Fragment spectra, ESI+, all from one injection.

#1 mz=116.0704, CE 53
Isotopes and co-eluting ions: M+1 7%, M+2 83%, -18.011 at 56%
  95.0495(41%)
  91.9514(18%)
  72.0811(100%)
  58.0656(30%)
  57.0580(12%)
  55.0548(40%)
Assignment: Composition C5H10NO2+; not identified further. May be an in-source fragment. Confidence 0.98. RT 4.7 min.
Peaks: 72.0811 C4H10N+ loss of CO2; 58.0656 C3H8N+ loss of C2H2O2; 55.0548 C4H7+ loss of CH3NO2

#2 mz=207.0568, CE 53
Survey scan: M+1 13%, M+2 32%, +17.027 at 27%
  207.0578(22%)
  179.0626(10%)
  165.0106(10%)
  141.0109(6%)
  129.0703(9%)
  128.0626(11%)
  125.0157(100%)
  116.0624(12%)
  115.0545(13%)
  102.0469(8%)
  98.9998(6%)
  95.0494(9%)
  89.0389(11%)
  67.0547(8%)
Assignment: Composition C12H12ClO+; not identified further. Confidence 0.99. RT 4.4 min.
Peaks: 207.0578 C12H12ClO+ (precursor); 179.0626 C11H12Cl+ loss of CO; 165.0106 C9H6ClO+ loss of C3H6; 141.0109 C7H6ClO+ loss of C5H6; 129.0703 C10H9+ loss of C2H3ClO; 128.0626 C10H8+•; 125.0157 C7H6Cl+ loss of C5H6O; 116.0624 C9H8+•; 115.0545 C9H7+ loss of C3H5ClO; 98.9998 C5H4Cl+; 95.0494 C6H7O+; 89.0389 C7H5+; 67.0547 C5H7+

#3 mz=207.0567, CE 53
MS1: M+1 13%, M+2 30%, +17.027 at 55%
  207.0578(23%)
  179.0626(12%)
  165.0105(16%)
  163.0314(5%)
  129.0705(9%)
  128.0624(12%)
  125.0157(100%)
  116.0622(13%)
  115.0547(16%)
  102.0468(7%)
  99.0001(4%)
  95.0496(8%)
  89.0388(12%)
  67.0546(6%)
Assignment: Composition C12H12ClO+; not identified further. Confidence 0.99. RT 4.7 min.
Peaks: 207.0578 C12H12ClO+ (precursor); 179.0626 C11H12Cl+ loss of CO; 165.0105 C9H6ClO+ loss of C3H6; 163.0314 C10H8Cl+ loss of C2H4O; 129.0705 C10H9+ loss of C2H3ClO; 128.0624 C10H8+•; 125.0157 C7H6Cl+ loss of C5H6O; 116.0622 C9H8+•; 115.0547 C9H7+ loss of C3H5ClO; 99.0001 C5H4Cl+; 95.0496 C6H7O+; 89.0388 C7H5+; 67.0546 C5H7+

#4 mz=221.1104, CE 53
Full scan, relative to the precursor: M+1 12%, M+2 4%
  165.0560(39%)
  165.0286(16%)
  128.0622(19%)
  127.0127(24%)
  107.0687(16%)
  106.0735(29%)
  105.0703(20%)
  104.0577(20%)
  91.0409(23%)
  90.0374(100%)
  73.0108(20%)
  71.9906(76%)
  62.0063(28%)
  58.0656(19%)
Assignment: Best structure, with high confidence: Xylazine, Cc1cccc(C)c1NC1=NCCCS1 (C12H16N2S, [M+H]+). Likely class: Benzene and substituted derivatives. Confidence 0.92. RT 4.4 min.
Peaks: 128.0622 C10H8+•; 105.0703 C8H9+; 90.0374 C3H8NS+; 73.0108 C3H5S+; 71.9906 C2H2NS+; 62.0063 CH4NS+; 58.0656 C3H8N+
Structure candidates for C12H16N2S [M+H]+, most likely first: Xylazine, Cc1cccc(C)c1NC1=NCCCS1: 92%; other: 8%

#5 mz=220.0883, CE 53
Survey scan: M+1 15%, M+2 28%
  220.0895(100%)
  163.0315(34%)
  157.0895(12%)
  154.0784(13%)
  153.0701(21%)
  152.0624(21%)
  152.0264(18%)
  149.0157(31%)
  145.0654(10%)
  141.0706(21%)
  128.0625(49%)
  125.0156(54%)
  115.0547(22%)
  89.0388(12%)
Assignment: Composition C13H15ClN+; not identified further. Confidence 0.98. RT 4.3 min.
Peaks: 220.0895 C13H15ClN+ (precursor); 163.0315 C10H8Cl+ loss of C3H7N; 157.0895 C11H11N+•; 154.0784 C12H10+•; 152.0264 C8H7ClN+ loss of C5H8; 149.0157 C9H6Cl+ loss of C4H9N; 141.0706 C11H9+ loss of C2H6ClN; 128.0625 C10H8+•; 125.0156 C7H6Cl+ loss of C6H9N; 115.0547 C9H7+; 89.0388 C7H5+

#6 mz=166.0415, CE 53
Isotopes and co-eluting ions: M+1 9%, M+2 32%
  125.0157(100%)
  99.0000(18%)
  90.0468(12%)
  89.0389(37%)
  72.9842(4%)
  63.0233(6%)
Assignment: Composition C9H9ClN+; not identified further. Confidence 0.99. RT 4.7 min.
Peaks: 125.0157 C7H6Cl+ loss of C2H3N; 99.0000 C5H4Cl+ loss of C4H5N; 90.0468 C7H6+•; 89.0389 C7H5+ loss of C2H4ClN; 72.9842 C3H2Cl+ loss of C6H7N; 63.0233 C5H3+

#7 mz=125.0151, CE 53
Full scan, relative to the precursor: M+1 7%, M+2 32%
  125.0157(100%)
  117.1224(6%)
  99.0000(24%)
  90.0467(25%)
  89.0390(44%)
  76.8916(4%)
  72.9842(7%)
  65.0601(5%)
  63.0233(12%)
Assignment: Composition C7H6Cl+; not identified further. Confidence 0.99. RT 4.4 min.
Peaks: 125.0157 C7H6Cl+ (precursor); 99.0000 C5H4Cl+ loss of C2H2; 90.0467 C7H6+•; 89.0390 C7H5+ loss of HCl; 72.9842 C3H2Cl+ loss of C4H4; 63.0233 C5H3+ loss of C2H3Cl

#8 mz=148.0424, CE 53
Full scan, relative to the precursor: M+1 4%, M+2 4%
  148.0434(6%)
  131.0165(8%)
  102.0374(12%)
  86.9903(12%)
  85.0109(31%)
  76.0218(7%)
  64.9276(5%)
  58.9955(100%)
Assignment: Composition C5H10NO2S+; not identified further. Confidence 1.00. RT 4.6 min.
Peaks: 148.0434 C5H10NO2S+ (precursor); 131.0165 C5H7O2S+ loss of NH3; 102.0374 C4H8NS+ loss of CH2O2; 86.9903 C3H3OS+ loss of C2H7NO; 85.0109 C4H5S+ loss of CH5NO2; 76.0218 C2H6NS+ loss of C3H4O2; 58.9955 C2H3S+ loss of C3H7NO2

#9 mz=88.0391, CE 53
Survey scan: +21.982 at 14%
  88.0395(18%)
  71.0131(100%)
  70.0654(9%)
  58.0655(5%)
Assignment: Composition C3H6NO2+; not identified further. Confidence 1.00. RT 4.4 min.
Peaks: 88.0395 C3H6NO2+ (precursor); 71.0131 C3H3O2+ loss of NH3

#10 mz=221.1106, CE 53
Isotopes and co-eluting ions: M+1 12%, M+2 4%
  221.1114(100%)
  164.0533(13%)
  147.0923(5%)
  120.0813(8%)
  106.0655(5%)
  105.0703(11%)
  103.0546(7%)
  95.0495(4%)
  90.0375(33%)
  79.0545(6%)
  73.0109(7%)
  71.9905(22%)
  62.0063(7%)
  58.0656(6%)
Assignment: Putatively Xylazine (C12H16N2S, [M+H]+): Cc1cccc(C)c1NC1=NCCCS1. RT 4.8 min.
Peaks: 221.1114 C12H17N2S+ (precursor); 164.0533 C9H10NS+ loss of C3H7N; 147.0923 C9H11N2+ loss of C3H6S; 120.0813 C8H10N+; 106.0655 C7H8N+; 105.0703 C8H9+; 103.0546 C8H7+; 90.0375 C3H8NS+; 73.0109 C3H5S+; 71.9905 C2H2NS+; 62.0063 CH4NS+; 58.0656 C3H8N+

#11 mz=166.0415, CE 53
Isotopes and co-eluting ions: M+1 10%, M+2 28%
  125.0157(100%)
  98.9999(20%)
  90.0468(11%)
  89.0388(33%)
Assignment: Composition C9H9ClN+; not identified further. Confidence 0.99. RT 4.4 min.
Peaks: 125.0157 C7H6Cl+ loss of C2H3N; 98.9999 C5H4Cl+ loss of C4H5N; 90.0468 C7H6+•; 89.0388 C7H5+ loss of C2H4ClN

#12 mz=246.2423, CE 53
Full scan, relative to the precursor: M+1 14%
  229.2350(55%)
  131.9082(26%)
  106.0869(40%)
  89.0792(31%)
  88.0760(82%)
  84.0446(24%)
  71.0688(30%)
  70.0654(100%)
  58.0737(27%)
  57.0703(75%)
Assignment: Composition C14H32NO2+; not identified further. Confidence 1.00. RT 4.6 min.
Peaks: 106.0869 C4H12NO2+; 88.0760 C4H10NO+; 70.0654 C4H8N+; 57.0703 C4H9+
Structure candidates, most likely first: Myristic acid, CCCCCCCCCCCCCC(=O)O as [M+NH4]+: 30%; 2-[decyl(2-hydroxyethyl)amino]ethanol, CCCCCCCCCCN(CCO)CCO as [M+H]+: 25%; other: 45%

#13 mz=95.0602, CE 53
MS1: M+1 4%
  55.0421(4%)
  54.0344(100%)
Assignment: Composition C5H7N2+; not identified further. Confidence 1.00. RT 4.3 min.
Peaks: 54.0344 C3H4N+ loss of C2H3N

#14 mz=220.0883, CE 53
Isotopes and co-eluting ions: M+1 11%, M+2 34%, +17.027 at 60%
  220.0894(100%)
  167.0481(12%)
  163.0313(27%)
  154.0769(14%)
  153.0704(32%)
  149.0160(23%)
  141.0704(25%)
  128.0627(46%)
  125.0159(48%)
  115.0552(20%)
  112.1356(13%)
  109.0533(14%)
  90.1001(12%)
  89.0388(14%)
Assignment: Composition C13H15ClN+; not identified further. Confidence 1.00. RT 4.7 min.
Peaks: 220.0894 C13H15ClN+ (precursor); 163.0313 C10H8Cl+ loss of C3H7N; 149.0160 C9H6Cl+ loss of C4H9N; 141.0704 C11H9+ loss of C2H6ClN; 128.0627 C10H8+•; 125.0159 C7H6Cl+ loss of C6H9N; 115.0552 C9H7+; 89.0388 C7H5+

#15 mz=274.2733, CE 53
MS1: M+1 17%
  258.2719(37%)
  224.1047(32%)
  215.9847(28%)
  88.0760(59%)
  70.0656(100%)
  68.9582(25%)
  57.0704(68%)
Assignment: Composition C16H36NO2+; not identified further. Confidence 0.99. RT 4.4 min.
Peaks: 88.0760 C4H10NO+; 70.0656 C4H8N+; 57.0704 C4H9+
Structure candidates, most likely first: Lauryldiethanolamine, CCCCCCCCCCCCN(CCO)CCO as [M+H]+: 32%; 2-[2-ethyldecyl(2-hydroxyethyl)amino]ethanol, CCCCCCCCC(CC)CN(CCO)CCO as [M+H]+: 5%; Palmitic acid, CCCCCCCCCCCCCCCC(=O)O as [M+NH4]+: 4%; other: 59%

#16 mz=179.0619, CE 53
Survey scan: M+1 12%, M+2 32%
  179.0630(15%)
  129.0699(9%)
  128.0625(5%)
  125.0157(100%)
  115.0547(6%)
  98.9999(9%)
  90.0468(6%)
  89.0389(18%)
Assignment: Composition C11H12Cl+; not identified further. Confidence 0.99. RT 4.4 min.
Peaks: 179.0630 C11H12Cl+ (precursor); 129.0699 C10H9+ loss of CH3Cl; 125.0157 C7H6Cl+ loss of C4H6; 115.0547 C9H7+ loss of C2H5Cl; 98.9999 C5H4Cl+ loss of C6H8; 89.0389 C7H5+ loss of C4H7Cl

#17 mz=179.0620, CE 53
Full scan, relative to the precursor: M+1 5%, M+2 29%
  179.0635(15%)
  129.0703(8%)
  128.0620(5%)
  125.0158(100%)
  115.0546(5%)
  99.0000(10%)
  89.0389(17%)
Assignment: Composition C11H12Cl+; not identified further. Confidence 0.99. RT 4.8 min.
Peaks: 179.0635 C11H12Cl+ (precursor); 129.0703 C10H9+ loss of CH3Cl; 125.0158 C7H6Cl+ loss of C4H6; 115.0546 C9H7+ loss of C2H5Cl; 99.0000 C5H4Cl+ loss of C6H8; 89.0389 C7H5+ loss of C4H7Cl

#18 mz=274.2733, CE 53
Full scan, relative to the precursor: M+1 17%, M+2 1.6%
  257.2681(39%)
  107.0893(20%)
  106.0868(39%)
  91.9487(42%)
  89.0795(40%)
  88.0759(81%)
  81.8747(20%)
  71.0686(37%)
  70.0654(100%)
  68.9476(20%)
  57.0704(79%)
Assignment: Composition C16H36NO2+; not identified further. Confidence 1.00. RT 4.3 min.
Peaks: 57.0704 C4H9+

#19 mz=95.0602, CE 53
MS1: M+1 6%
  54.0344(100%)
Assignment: Composition C5H7N2+; not identified further. May be an in-source fragment. Confidence 0.97. RT 4.7 min.
Peaks: 54.0344 C3H4N+ loss of C2H3N

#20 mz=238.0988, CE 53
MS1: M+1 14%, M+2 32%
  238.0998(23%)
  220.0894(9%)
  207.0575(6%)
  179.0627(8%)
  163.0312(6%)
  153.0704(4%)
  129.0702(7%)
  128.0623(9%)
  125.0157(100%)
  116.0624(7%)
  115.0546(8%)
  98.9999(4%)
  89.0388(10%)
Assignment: C13H16ClNO, seen as [M+H]+. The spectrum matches Ketamine, CNC1(c2ccccc2Cl)CCCCC1=O (MSI level 2). RT 4.5 min.
Peaks: 238.0998 C13H17ClNO+ (precursor); 163.0312 C10H8Cl+ loss of C3H9NO; 129.0702 C10H9+; 125.0157 C7H6Cl+ chlorobenzyl; 115.0546 C9H7+; 98.9999 C5H4Cl+; 89.0388 C7H5+

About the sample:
Species: Rattus norvegicus
MS platform: Thermo Q Exactive Orbitrap
Health: control (group housed)
Material: serum
Dose: 15 mg/kg/day
Treatment: fluoxetine
Time: 3 weeks treatment
This injection: group: Control
Title: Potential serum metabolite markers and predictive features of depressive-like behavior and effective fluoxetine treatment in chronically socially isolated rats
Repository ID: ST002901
